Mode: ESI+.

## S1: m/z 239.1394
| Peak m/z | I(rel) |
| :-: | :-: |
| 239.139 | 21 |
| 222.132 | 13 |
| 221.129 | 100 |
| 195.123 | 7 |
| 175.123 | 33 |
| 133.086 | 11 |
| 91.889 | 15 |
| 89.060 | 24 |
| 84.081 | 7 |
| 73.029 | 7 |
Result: C12H19N2O3+; most likely C12H18N2O3 as [M+H]+. No structure assigned. Class: Carboxylic acids and derivatives. RT = 131 s.
Peak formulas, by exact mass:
  m/z 73.029 C3H5O2+
  m/z 84.081 C5H10N+
  m/z 175.123 C11H15N2+ loss of CH2O2 + H2O
  m/z 221.129 C12H17N2O2+ loss of H2O
  m/z 239.139 C12H19N2O3+ (precursor)

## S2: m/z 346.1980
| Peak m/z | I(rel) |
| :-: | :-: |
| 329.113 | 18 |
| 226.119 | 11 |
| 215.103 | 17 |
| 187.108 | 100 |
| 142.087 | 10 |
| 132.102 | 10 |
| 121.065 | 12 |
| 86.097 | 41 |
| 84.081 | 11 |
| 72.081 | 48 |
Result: C15H28N3O6+; most likely C15H27N3O6 as [M+H]+. No structure assigned. RT = 132 s.
Peak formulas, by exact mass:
  m/z 72.081 C4H10N+
  m/z 84.081 C5H10N+
  m/z 86.097 C5H12N+
  m/z 121.065 C8H9O+
  m/z 132.102 C6H14NO2+
  m/z 142.087 C7H12NO2+
  m/z 187.108 C8H15N2O3+
  m/z 215.103 C9H15N2O4+
  m/z 226.119 C10H16N3O3+

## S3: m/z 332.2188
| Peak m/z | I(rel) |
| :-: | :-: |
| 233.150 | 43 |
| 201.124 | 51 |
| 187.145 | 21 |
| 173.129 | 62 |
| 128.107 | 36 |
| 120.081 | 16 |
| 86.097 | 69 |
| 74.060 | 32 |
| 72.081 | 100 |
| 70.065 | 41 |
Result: C15H30N3O5+; most likely C15H29N3O5 as [M+H]+. No structure assigned. Class: Polypeptides. RT = 137 s.
Candidates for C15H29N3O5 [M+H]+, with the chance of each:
  13% Val-Thr-Leu, CC(C)CC(NC(=O)C(NC(=O)C(N)C(C)C)C(C)O)C(=O)O
  5% Val-Thr-Ile, CCC(C)C(NC(=O)C(NC(=O)C(N)C(C)C)C(C)O)C(=O)O
  82% other
Peak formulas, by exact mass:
  m/z 70.065 C4H8N+
  m/z 72.081 C4H10N+
  m/z 74.060 C3H8NO+
  m/z 86.097 C5H12N+
  m/z 120.081 C8H10N+
  m/z 128.107 C7H14NO+
  m/z 173.129 C8H17N2O2+
  m/z 187.145 C9H19N2O2+
  m/z 201.124 C9H17N2O3+
  m/z 233.150 C10H21N2O4+ loss of C5H9NO

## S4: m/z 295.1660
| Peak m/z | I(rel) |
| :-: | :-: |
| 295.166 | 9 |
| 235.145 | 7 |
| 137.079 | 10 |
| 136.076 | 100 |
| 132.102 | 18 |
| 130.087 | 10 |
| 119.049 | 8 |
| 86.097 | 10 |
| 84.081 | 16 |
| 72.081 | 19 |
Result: C15H23N2O4+; most likely C15H22N2O4 as [M+H]+. No structure assigned. RT = 137 s.
Peak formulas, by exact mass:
  m/z 72.081 C4H10N+
  m/z 84.081 C5H10N+
  m/z 86.097 C5H12N+
  m/z 119.049 C8H7O+
  m/z 130.087 C6H12NO2+
  m/z 132.102 C6H14NO2+
  m/z 136.076 C8H10NO+
  m/z 235.145 C13H19N2O2+ loss of C2H4O2
  m/z 295.166 C15H23N2O4+ (precursor)

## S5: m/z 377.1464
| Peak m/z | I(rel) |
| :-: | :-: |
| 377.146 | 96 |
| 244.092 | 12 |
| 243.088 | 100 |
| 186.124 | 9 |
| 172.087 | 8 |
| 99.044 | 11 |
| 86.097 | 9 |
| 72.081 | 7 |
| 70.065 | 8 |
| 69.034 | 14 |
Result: Level 3: C17H20N4O6 | [M+H]+ | Riboflavin or isomer | Cc1cc2nc3c(=O)[nH]c(=O)nc-3n(CC(O)C(O)C(O)CO)c2cc1C. (Pteridines and derivatives). RT = 146 s.
Peak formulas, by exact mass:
  m/z 69.034 C4H5O+
  m/z 99.044 C5H7O2+
  m/z 172.087 C10H10N3+
  m/z 243.088 C12H11N4O2+
  m/z 377.146 C17H21N4O6+ (precursor)

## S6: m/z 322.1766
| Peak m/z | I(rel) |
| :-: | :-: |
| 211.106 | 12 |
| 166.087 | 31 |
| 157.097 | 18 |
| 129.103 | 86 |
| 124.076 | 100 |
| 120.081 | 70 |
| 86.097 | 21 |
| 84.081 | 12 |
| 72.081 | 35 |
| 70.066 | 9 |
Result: C16H24N3O4+; most likely C16H23N3O4 as [M+H]+. No structure assigned. RT = 147 s.
Peak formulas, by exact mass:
  m/z 70.066 C4H8N+
  m/z 72.081 C4H10N+
  m/z 84.081 C5H10N+
  m/z 86.097 C5H12N+
  m/z 120.081 C8H10N+
  m/z 124.076 C7H10NO+
  m/z 129.103 C6H13N2O+
  m/z 157.097 C7H13N2O2+
  m/z 166.087 C9H12NO2+

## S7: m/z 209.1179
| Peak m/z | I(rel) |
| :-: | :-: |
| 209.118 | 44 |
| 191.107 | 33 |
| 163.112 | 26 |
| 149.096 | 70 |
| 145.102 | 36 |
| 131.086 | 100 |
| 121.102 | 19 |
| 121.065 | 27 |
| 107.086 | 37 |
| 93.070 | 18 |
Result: Ion formula C12H17O3+; adduct and structure open. RT = 149 s.
Peak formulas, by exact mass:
  m/z 93.070 C7H9+
  m/z 107.086 C8H11+
  m/z 121.065 C8H9O+ loss of C4H8O2
  m/z 121.102 C9H13+ loss of C3H4O3
  m/z 131.086 C10H11+ loss of C2H6O3
  m/z 145.102 C11H13+ loss of CH2O2 + H2O
  m/z 149.096 C10H13O+ loss of C2H4O2
  m/z 163.112 C11H15O+ loss of CH2O2
  m/z 191.107 C12H15O2+ loss of H2O
  m/z 209.118 C12H17O3+ (precursor)

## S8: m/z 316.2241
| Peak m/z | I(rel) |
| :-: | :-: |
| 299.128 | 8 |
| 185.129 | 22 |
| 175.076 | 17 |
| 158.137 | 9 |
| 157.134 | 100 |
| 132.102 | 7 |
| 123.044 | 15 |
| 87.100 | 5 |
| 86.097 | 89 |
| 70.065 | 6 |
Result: C15H30N3O4+; most likely C15H29N3O4 as [M+H]+. No structure assigned. RT = 149 s.
Candidates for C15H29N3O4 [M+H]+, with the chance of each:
  8% Ala-Ile-Ile, CCC(C)C(NC(=O)C(NC(=O)C(C)N)C(C)CC)C(=O)O
  6% Ala-Ile-Leu, CCC(C)C(NC(=O)C(C)N)C(=O)NC(CC(C)C)C(=O)O
  5% Ala-Leu-Ile, CCC(C)C(NC(=O)C(CC(C)C)NC(=O)C(C)N)C(=O)O
  3% Ala-Leu-Leu, CC(C)CC(NC(=O)C(CC(C)C)NC(=O)C(C)N)C(=O)O
  78% other
Peak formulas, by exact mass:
  m/z 70.065 C4H8N+
  m/z 86.097 C5H12N+
  m/z 123.044 C7H7O2+
  m/z 132.102 C6H14NO2+
  m/z 157.134 C8H17N2O+
  m/z 185.129 C9H17N2O2+

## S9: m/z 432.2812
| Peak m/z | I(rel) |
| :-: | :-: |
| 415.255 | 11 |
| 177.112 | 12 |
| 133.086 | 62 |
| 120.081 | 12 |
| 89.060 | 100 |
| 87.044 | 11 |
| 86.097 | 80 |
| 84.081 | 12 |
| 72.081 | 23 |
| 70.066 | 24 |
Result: Ion formula C18H42NO10+; adduct and structure open. Class: Organooxygen compounds. RT = 149 s.
Peak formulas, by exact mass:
  m/z 87.044 C4H7O2+
  m/z 89.060 C4H9O2+
  m/z 133.086 C6H13O3+
  m/z 177.112 C8H17O4+
  m/z 415.255 C18H39O10+ loss of NH3

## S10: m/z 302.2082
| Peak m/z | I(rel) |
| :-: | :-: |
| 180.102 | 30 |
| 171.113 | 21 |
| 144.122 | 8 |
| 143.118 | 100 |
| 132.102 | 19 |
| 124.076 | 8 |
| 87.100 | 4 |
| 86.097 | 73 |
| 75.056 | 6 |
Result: C14H28N3O4+; most likely C14H27N3O4 as [M+H]+. No structure assigned. RT = 151 s.
Candidates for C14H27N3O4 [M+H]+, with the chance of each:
  17% Gly-Ile-Ile, CCC(C)C(NC(=O)C(NC(=O)CN)C(C)CC)C(=O)O
  5% Gly-Leu-Ile, CCC(C)C(NC(=O)C(CC(C)C)NC(=O)CN)C(=O)O
  4% Gly-Ile-Leu, CCC(C)C(NC(=O)CN)C(=O)NC(CC(C)C)C(=O)O
  74% other
Peak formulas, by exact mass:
  m/z 75.056 C2H7N2O+
  m/z 86.097 C5H12N+
  m/z 124.076 C7H10NO+
  m/z 132.102 C6H14NO2+
  m/z 143.118 C7H15N2O+
  m/z 171.113 C8H15N2O2+

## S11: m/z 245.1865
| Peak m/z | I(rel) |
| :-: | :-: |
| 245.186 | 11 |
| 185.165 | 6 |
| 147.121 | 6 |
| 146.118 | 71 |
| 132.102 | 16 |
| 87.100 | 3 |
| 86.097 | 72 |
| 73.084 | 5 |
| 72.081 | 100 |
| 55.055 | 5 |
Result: C12H25N2O3+; most likely C12H24N2O3 as [M+H]+. No structure assigned. Class: Carboxylic acids and derivatives. RT = 152 s.
Peak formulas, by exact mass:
  m/z 55.055 C4H7+
  m/z 72.081 C4H10N+
  m/z 86.097 C5H12N+
  m/z 132.102 C6H14NO2+
  m/z 146.118 C7H16NO2+ loss of C5H9NO
  m/z 185.165 C10H21N2O+ loss of C2H4O2
  m/z 245.186 C12H25N2O3+ (precursor)

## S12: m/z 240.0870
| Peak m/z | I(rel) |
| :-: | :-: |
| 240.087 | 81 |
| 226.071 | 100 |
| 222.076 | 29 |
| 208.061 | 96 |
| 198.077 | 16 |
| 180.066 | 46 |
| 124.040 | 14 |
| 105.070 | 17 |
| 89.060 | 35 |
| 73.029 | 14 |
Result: C11H14NO5+; most likely C11H13NO5 as [M+H]+. No structure assigned. RT = 155 s.
Candidates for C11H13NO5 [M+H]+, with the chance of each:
  24% methyl 2-formamido-4,5-dimethoxybenzoate, COC(=O)c1cc(OC)c(OC)cc1NC=O
  6% methyl 6-acetyl-4,5-dimethoxypyridine-2-carboxylate, COC(=O)c1cc(OC)c(OC)c(C(C)=O)n1
  5% monocillinol B, C=C1OC2C=C(C(=O)OC)CC(O)C2NC1=O
  65% other
Peak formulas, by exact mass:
  m/z 73.029 C3H5O2+
  m/z 89.060 C4H9O2+
  m/z 105.070 C8H9+
  m/z 124.040 C6H6NO2+
  m/z 180.066 C9H10NO3+ loss of C2H4O2
  m/z 198.077 C9H12NO4+ loss of C2H2O
  m/z 208.061 C10H10NO4+ loss of CH4O
  m/z 222.076 C11H12NO4+ loss of H2O
  m/z 226.071 C10H12NO5+ loss of CH2
  m/z 240.087 C11H14NO5+ (precursor)

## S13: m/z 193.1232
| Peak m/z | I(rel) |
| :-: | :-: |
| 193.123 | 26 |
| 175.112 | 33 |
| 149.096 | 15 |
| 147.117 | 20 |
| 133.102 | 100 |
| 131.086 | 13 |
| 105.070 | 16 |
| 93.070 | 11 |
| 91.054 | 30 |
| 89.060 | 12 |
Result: Ion formula C12H17O2+; adduct and structure open. RT = 159 s.
Peak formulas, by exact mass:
  m/z 91.054 C7H7+
  m/z 93.070 C7H9+
  m/z 105.070 C8H9+ loss of C4H8O2
  m/z 131.086 C10H11+ loss of C2H6O2
  m/z 133.102 C10H13+ loss of C2H4O2
  m/z 147.117 C11H15+ loss of CH2O2
  m/z 149.096 C10H13O+ loss of C2H4O
  m/z 175.112 C12H15O+ loss of H2O
  m/z 193.123 C12H17O2+ (precursor)

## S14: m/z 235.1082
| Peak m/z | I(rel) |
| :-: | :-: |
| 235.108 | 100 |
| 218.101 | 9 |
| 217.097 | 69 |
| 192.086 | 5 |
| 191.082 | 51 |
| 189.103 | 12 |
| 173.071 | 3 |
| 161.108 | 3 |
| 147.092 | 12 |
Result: Ion formula C12H15N2O3+; adduct and structure open. RT = 163 s.
Peak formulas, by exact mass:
  m/z 147.092 C9H11N2+ loss of C3H4O3
  m/z 161.108 C10H13N2+ loss of C2H2O3
  m/z 173.071 C10H9N2O+ loss of C2H6O2
  m/z 189.103 C11H13N2O+ loss of CH2O2
  m/z 191.082 C10H11N2O2+ loss of C2H4O
  m/z 217.097 C12H13N2O2+ loss of H2O
  m/z 235.108 C12H15N2O3+ (precursor)

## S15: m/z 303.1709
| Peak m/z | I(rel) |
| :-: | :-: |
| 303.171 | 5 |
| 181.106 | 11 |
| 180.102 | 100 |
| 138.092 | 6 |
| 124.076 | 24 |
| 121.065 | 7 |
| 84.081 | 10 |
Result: Ion formula probably C17H23N2O3+. RT = 171 s.
Peak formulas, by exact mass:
  m/z 84.081 C5H10N+
  m/z 121.065 C8H9O+
  m/z 124.076 C7H10NO+
  m/z 138.092 C8H12NO+
  m/z 180.102 C10H14NO2+
  m/z 303.171 C17H23N2O3+ (precursor)

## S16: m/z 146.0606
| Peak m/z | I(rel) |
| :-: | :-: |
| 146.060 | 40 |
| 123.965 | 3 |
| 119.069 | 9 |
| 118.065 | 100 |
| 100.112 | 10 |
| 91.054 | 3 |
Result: Ion formula C9H8NO+; adduct and structure open. Class: Indoles and derivatives. May be an in-source fragment. RT = 173 s.
Peak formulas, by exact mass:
  m/z 118.065 C8H8N+ loss of CO
  m/z 146.060 C9H8NO+ (precursor)

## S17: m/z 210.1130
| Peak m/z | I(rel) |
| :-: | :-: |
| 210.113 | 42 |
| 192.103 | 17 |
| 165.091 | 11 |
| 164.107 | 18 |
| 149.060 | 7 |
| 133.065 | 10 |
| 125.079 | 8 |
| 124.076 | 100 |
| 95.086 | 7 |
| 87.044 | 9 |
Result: C11H16NO3+; most likely C11H15NO3 as [M+H]+. No structure assigned. RT = 177 s.
Peak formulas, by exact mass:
  m/z 87.044 C4H7O2+
  m/z 95.086 C7H11+
  m/z 124.076 C7H10NO+ loss of C4H6O2
  m/z 133.065 C9H9O+ loss of C2H7NO2
  m/z 149.060 C9H9O2+ loss of C2H7NO
  m/z 164.107 C10H14NO+ loss of CH2O2
  m/z 165.091 C10H13O2+ loss of CH3NO
  m/z 192.103 C11H14NO2+ loss of H2O
  m/z 210.113 C11H16NO3+ (precursor)

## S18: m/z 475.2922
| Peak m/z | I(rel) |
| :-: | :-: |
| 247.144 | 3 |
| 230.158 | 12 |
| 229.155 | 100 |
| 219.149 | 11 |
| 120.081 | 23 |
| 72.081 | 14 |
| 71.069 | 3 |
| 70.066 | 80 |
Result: Ion formula C25H39N4O5+; adduct and structure open. Class: Polypeptides. RT = 182 s.
Peak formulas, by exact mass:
  m/z 70.066 C4H8N+
  m/z 72.081 C4H10N+
  m/z 120.081 C8H10N+
  m/z 219.149 C13H19N2O+
  m/z 229.155 C11H21N2O3+

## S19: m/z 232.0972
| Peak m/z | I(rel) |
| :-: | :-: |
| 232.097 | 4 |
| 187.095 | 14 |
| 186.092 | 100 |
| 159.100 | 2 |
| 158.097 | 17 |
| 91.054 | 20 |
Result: C13H14NO3+; most likely C13H13NO3 as [M+H]+. No structure assigned. RT = 183 s.
Peak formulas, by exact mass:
  m/z 91.054 C7H7+
  m/z 158.097 C11H12N+ loss of C2H2O3
  m/z 186.092 C12H12NO+ loss of CH2O2
  m/z 232.097 C13H14NO3+ (precursor)

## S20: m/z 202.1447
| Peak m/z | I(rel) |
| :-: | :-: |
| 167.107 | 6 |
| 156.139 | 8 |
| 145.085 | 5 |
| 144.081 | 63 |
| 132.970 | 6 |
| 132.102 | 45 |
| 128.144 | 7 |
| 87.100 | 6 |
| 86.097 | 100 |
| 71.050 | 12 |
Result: C10H20NO3+; most likely C10H19NO3 as [M+H]+. No structure assigned. Class: Carboxylic acids and derivatives. RT = 189 s.
Peak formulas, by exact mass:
  m/z 71.050 C4H7O+
  m/z 86.097 C5H12N+
  m/z 128.144 C8H18N+ loss of C2H2O3
  m/z 132.102 C6H14NO2+ loss of C4H6O
  m/z 156.139 C9H18NO+ loss of CH2O2
  m/z 167.107 C10H15O2+ loss of H2O + NH3

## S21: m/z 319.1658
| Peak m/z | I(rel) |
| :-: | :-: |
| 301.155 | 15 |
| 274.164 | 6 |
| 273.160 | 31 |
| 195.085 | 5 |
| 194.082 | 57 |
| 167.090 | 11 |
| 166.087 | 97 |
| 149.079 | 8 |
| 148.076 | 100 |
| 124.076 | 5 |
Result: C17H23N2O4+; most likely C17H22N2O4 as [M+H]+. No structure assigned. RT = 192 s.
Peak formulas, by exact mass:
  m/z 124.076 C7H10NO+
  m/z 148.076 C9H10NO+
  m/z 166.087 C9H12NO2+
  m/z 194.082 C10H12NO3+
  m/z 273.160 C16H21N2O2+ loss of CH2O2
  m/z 301.155 C17H21N2O3+ loss of H2O

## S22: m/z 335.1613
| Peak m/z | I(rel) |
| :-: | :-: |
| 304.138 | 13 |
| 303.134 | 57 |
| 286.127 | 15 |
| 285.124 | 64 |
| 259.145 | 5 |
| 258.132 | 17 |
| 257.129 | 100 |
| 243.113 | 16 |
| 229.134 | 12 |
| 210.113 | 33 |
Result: C17H23N2O5+; most likely C17H22N2O5 as [M+H]+. No structure assigned. RT = 195 s.
Peak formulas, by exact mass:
  m/z 210.113 C11H16NO3+
  m/z 229.134 C14H17N2O+
  m/z 243.113 C14H15N2O2+ loss of C3H8O3
  m/z 257.129 C15H17N2O2+ loss of C2H6O3
  m/z 259.145 C15H19N2O2+ loss of C2H4O3
  m/z 285.124 C16H17N2O3+ loss of CH6O2
  m/z 303.134 C16H19N2O4+ loss of CH4O

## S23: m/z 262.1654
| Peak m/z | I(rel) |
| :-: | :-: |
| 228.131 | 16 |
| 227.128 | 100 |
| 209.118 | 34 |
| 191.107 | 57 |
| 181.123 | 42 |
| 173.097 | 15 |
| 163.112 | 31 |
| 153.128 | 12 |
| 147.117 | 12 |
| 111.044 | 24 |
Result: Ion formula C12H24NO5+; adduct and structure open. RT = 195 s.
Peak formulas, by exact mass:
  m/z 111.044 C6H7O2+
  m/z 147.117 C11H15+
  m/z 153.128 C10H17O+
  m/z 163.112 C11H15O+ loss of CH9NO4
  m/z 173.097 C12H13O+ loss of H11NO4
  m/z 181.123 C11H17O2+ loss of CH7NO3
  m/z 191.107 C12H15O2+ loss of H9NO3
  m/z 209.118 C12H17O3+ loss of 2 H2O + NH3
  m/z 227.128 C12H19O4+ loss of H2O + NH3

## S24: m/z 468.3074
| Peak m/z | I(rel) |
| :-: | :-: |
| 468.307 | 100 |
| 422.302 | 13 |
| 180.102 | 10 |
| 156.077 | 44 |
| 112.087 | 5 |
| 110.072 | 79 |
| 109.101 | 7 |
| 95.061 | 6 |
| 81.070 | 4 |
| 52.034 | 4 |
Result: C24H42N3O6+; most likely C24H41N3O6 as [M+H]+. No structure assigned. RT = 198 s.
Peak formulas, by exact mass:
  m/z 81.070 C6H9+
  m/z 95.061 C5H7N2+
  m/z 109.101 C8H13+
  m/z 110.072 C5H8N3+
  m/z 112.087 C5H10N3+
  m/z 156.077 C6H10N3O2+
  m/z 180.102 C10H14NO2+
  m/z 422.302 C23H40N3O4+ loss of CH2O2
  m/z 468.307 C24H42N3O6+ (precursor)

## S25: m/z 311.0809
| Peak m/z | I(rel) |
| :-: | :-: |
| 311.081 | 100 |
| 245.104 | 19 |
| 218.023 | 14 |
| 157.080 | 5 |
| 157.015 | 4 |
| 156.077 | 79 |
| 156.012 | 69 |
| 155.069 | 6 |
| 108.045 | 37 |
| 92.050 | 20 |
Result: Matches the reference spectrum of Sulfadimethoxine. Formula C12H14N4O4S, ion [M+H]+, structure COc1cc(NS(=O)(=O)c2ccc(N)cc2)nc(OC)n1. Ambiguous: Sulfadoxine (COc1ncnc(NS(=O)(=O)c2ccc(N)cc2)c1OC) fits too. RT = 202 s.
Peak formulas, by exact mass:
  m/z 92.050 C6H6N+
  m/z 108.045 C6H6NO+
  m/z 156.012 C6H6NO2S+
  m/z 156.077 C6H10N3O2+
  m/z 218.023 C6H8N3O4S+ loss of C6H7N
  m/z 245.104 C12H13N4O2+ loss of H2O2S
  m/z 311.081 C12H15N4O4S+ (precursor)

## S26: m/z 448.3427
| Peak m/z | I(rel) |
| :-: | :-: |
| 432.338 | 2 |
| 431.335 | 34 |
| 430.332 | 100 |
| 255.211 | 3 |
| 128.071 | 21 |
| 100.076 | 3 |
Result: Ion formula C27H46NO4+; adduct and structure open. Class: Steroids and steroid derivatives. RT = 209 s.
Peak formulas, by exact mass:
  m/z 128.071 C6H10NO2+
  m/z 430.332 C27H44NO3+ loss of H2O

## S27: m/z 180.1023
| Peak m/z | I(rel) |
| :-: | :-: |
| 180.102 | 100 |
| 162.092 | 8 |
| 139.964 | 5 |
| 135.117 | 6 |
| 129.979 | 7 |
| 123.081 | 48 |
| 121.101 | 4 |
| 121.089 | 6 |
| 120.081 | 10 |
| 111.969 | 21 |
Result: Ion formula C10H14NO2+; adduct and structure open. RT = 210 s.
Peak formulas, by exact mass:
  m/z 120.081 C8H10N+ loss of C2H4O2
  m/z 121.089 C8H11N+•
  m/z 121.101 C9H13+ loss of CHNO2
  m/z 123.081 C8H11O+ loss of C2H3NO
  m/z 162.092 C10H12NO+ loss of H2O
  m/z 180.102 C10H14NO2+ (precursor)

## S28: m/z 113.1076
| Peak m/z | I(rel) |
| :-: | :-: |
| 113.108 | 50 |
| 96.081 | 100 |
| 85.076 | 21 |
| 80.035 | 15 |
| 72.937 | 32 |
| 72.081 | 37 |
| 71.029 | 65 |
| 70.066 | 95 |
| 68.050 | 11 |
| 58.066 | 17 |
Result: Ion formula C6H13N2+; adduct and structure open. RT = 213 s.
Peak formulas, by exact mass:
  m/z 58.066 C3H8N+ loss of C3H5N
  m/z 68.050 C4H6N+ loss of C2H7N
  m/z 70.066 C4H8N+ loss of C2H5N
  m/z 72.081 C4H10N+ loss of C2H3N
  m/z 85.076 C4H9N2+ loss of C2H4
  m/z 96.081 C6H10N+ loss of NH3
  m/z 113.108 C6H13N2+ (precursor)

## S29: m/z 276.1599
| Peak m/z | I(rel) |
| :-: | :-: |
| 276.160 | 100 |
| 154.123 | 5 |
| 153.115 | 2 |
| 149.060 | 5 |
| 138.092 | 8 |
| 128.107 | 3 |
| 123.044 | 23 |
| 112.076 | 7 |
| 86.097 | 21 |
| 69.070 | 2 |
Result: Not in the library, but it fragments like Piperanine (O=C(C=CCCc1ccc2c(c1)OCO2)N1CCCCC1) offset by -12.0000 = -C. 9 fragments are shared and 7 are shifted. Formula C16H21NO3, [M+H]+. The link is tentative. RT = 213 s.
Peak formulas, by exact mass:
  m/z 69.070 C5H9+
  m/z 86.097 C5H12N+
  m/z 112.076 C6H10NO+
  m/z 123.044 C7H7O2+
  m/z 128.107 C7H14NO+
  m/z 138.092 C8H12NO+
  m/z 149.060 C9H9O2+
  m/z 154.123 C9H16NO+
  m/z 276.160 C16H22NO3+ (precursor)

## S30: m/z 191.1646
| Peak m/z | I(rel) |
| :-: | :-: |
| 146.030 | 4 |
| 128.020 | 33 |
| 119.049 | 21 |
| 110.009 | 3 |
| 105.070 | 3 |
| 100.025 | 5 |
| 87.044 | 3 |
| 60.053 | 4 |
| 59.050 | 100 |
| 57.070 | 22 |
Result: C10H23O3+; most likely C10H22O3 as [M+H]+. No structure assigned. Class: Organooxygen compounds. RT = 219 s.
Candidates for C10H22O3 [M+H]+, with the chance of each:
  27% 1-(1-butoxypropan-2-yloxy)propan-2-ol, CCCCOCC(C)OCC(C)O
  5% 2-(2-butoxypropoxy)propan-1-ol, CCCCOC(C)COC(C)CO
  3% 3-(3-butoxypropoxy)propan-1-ol, CCCCOCCCOCCCO (in silico)
  3% 1-(2-butoxypropoxy)propan-2-ol, CCCCOC(C)COCC(C)O
  62% other
Peak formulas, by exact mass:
  m/z 57.070 C4H9+
  m/z 59.050 C3H7O+

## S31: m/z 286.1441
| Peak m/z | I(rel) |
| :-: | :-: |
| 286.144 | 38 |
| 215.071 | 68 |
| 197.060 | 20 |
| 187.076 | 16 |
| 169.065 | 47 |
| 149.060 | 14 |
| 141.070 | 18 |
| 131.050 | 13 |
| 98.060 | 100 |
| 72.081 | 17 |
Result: C17H20NO3+; most likely C17H19NO3 as [M+H]+. No structure assigned. RT = 220 s.
Candidates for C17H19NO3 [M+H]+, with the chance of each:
  17% O=C(C=CC=CC=Cc1ccc(O)c(O)c1)N1CCCC1 (in silico)
  83% other
Peak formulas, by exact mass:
  m/z 72.081 C4H10N+
  m/z 98.060 C5H8NO+
  m/z 131.050 C9H7O+
  m/z 141.070 C11H9+
  m/z 149.060 C9H9O2+
  m/z 169.065 C12H9O+
  m/z 187.076 C12H11O2+ loss of C5H9NO
  m/z 197.060 C13H9O2+ loss of C4H11NO
  m/z 215.071 C13H11O3+ loss of C4H9N
  m/z 286.144 C17H20NO3+ (precursor)

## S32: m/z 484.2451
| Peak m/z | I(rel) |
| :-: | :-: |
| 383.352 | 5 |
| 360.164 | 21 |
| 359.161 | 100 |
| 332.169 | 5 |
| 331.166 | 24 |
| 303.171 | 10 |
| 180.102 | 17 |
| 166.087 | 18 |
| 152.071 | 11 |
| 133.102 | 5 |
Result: C26H34N3O6+; most likely C26H33N3O6 as [M+H]+. No structure assigned. RT = 223 s.
Peak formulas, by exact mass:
  m/z 133.102 C10H13+
  m/z 152.071 C8H10NO2+
  m/z 166.087 C9H12NO2+
  m/z 180.102 C10H14NO2+
  m/z 303.171 C17H23N2O3+
  m/z 331.166 C18H23N2O4+
  m/z 359.161 C19H23N2O5+

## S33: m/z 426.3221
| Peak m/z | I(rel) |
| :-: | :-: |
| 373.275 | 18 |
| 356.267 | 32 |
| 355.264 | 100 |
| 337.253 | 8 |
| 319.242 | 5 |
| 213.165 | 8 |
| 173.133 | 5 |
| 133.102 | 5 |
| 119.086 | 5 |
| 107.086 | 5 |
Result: cholic acid, CC(CCC(=O)O)C1CCC2C3C(O)CC4CC(O)CCC4(C)C3CC(O)C12C or a close isomer (C24H40O5, [M+NH4]+). Class: Steroids and steroid derivatives. RT = 226 s.
Candidates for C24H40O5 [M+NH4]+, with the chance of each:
  45% cholic acid, CC(CCC(=O)O)C1CCC2C3C(O)CC4CC(O)CCC4(C)C3CC(O)C12C
  10% Muricholic acid, CC(CCC(=O)O)C1CCC2C3C(O)C(O)C4CC(O)CCC4(C)C3CCC12C
  7% CC(CCC(=O)O)C1C(O)CC2C3C(O)CC4CCCCC4(C)C3CC(O)C21C
  5% CC(CCC(=O)O)C1CC(O)C2C3CCC4CC(O)CCC4(C)C3C(O)CC12C
  4% 1,3,12-Trihydroxycholan-24-oic acid, CC(CCC(=O)O)C1CCC2C3CCC4CC(O)CC(O)C4(C)C3CC(O)C12C
  29% other
Peak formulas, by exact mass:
  m/z 107.086 C8H11+
  m/z 119.086 C9H11+
  m/z 133.102 C10H13+
  m/z 173.133 C13H17+
  m/z 213.165 C16H21+
  m/z 337.253 C24H33O+ loss of H11NO4
  m/z 355.264 C24H35O2+ loss of H9NO3
  m/z 373.275 C24H37O3+ loss of 2 H2O + NH3

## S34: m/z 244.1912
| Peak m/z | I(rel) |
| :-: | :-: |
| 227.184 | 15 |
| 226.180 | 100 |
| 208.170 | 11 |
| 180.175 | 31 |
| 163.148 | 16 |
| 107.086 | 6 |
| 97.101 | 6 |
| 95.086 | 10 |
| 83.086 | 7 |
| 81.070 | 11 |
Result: C13H26NO3+; most likely C13H25NO3 as [M+H]+. No structure assigned. Class: Fatty Acyls. RT = 227 s.
Candidates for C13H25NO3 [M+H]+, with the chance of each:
  21% 13-amino-13-oxotridecanoic acid, NC(=O)CCCCCCCCCCCC(=O)O (in silico)
  79% other
Peak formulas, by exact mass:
  m/z 81.070 C6H9+
  m/z 83.086 C6H11+
  m/z 95.086 C7H11+
  m/z 97.101 C7H13+
  m/z 107.086 C8H11+
  m/z 163.148 C12H19+ loss of CH7NO3
  m/z 180.175 C12H22N+ loss of CH2O2 + H2O
  m/z 208.170 C13H22NO+ loss of 2 H2O
  m/z 226.180 C13H24NO2+ loss of H2O

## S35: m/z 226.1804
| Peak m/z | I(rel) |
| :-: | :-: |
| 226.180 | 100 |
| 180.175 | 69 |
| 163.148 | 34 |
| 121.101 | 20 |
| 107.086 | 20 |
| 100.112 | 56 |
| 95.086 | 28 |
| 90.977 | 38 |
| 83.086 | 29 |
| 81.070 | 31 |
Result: Ion formula C13H24NO2+; adduct and structure open. Co-elutes with S34, which gives this ion as a fragment: possibly formed in the source. RT = 228 s.
Peak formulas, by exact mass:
  m/z 81.070 C6H9+
  m/z 83.086 C6H11+
  m/z 95.086 C7H11+
  m/z 100.112 C6H14N+
  m/z 107.086 C8H11+
  m/z 121.101 C9H13+
  m/z 163.148 C12H19+ loss of CH5NO2
  m/z 180.175 C12H22N+ loss of CH2O2
  m/z 226.180 C13H24NO2+ (precursor)

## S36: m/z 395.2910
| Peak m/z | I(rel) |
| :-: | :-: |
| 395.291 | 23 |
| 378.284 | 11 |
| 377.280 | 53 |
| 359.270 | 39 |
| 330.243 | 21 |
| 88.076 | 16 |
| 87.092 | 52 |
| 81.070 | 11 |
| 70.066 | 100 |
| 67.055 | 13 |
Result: C22H39N2O4+; most likely C22H38N2O4 as [M+H]+. No structure assigned. RT = 229 s.
Peak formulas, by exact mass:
  m/z 67.055 C5H7+
  m/z 70.066 C4H8N+
  m/z 81.070 C6H9+
  m/z 87.092 C4H11N2+
  m/z 88.076 C4H10NO+
  m/z 330.243 C21H32NO2+ loss of CH7NO2
  m/z 359.270 C22H35N2O2+ loss of 2 H2O
  m/z 377.280 C22H37N2O3+ loss of H2O
  m/z 395.291 C22H39N2O4+ (precursor)

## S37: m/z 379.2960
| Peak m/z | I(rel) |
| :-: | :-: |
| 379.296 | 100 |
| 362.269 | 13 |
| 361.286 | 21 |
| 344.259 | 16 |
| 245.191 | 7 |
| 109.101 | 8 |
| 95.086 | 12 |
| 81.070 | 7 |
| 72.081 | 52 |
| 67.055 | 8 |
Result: Ion formula C22H39N2O3+; adduct and structure open. RT = 230 s.
Peak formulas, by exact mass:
  m/z 67.055 C5H7+
  m/z 72.081 C4H10N+
  m/z 81.070 C6H9+
  m/z 95.086 C7H11+
  m/z 109.101 C8H13+
  m/z 245.191 C17H25O+
  m/z 344.259 C22H34NO2+ loss of H2O + NH3
  m/z 361.286 C22H37N2O2+ loss of H2O
  m/z 362.269 C22H36NO3+ loss of NH3
  m/z 379.296 C22H39N2O3+ (precursor)

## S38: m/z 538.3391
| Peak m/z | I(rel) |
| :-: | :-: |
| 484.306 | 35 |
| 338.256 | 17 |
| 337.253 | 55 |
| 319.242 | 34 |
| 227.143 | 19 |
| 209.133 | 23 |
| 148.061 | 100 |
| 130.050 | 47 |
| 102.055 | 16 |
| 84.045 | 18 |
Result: Level 2: Glu-CA | C29H47NO8 | [M+H]+ | CC(CCC(=O)NC(CCC(=O)O)C(=O)O)C1CCC2C3C(O)CC4CC(O)CCC4(C)C3CC(O)C12C The isomer Glu-aMCA (CC(CCC(=O)NC(CCC(=O)O)C(=O)O)C1CCC2C3C(O)C(O)C4CC(O)CCC4(C)C3CCC12C) fits about as well. RT = 231 s.
Peak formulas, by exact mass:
  m/z 84.045 C4H6NO+
  m/z 102.055 C4H8NO2+
  m/z 130.050 C5H8NO3+
  m/z 148.061 C5H10NO4+
  m/z 209.133 C16H17+
  m/z 227.143 C16H19O+
  m/z 484.306 C29H42NO5+ loss of 3 H2O

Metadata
Species: Homo sapiens
Instrument: Q Exactive
Preparation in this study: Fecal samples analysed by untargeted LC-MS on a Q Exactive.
Material: feces
Clinical group: inflammatory bowel disease
Title: IBD Stool Samples Metabolomics
Accession: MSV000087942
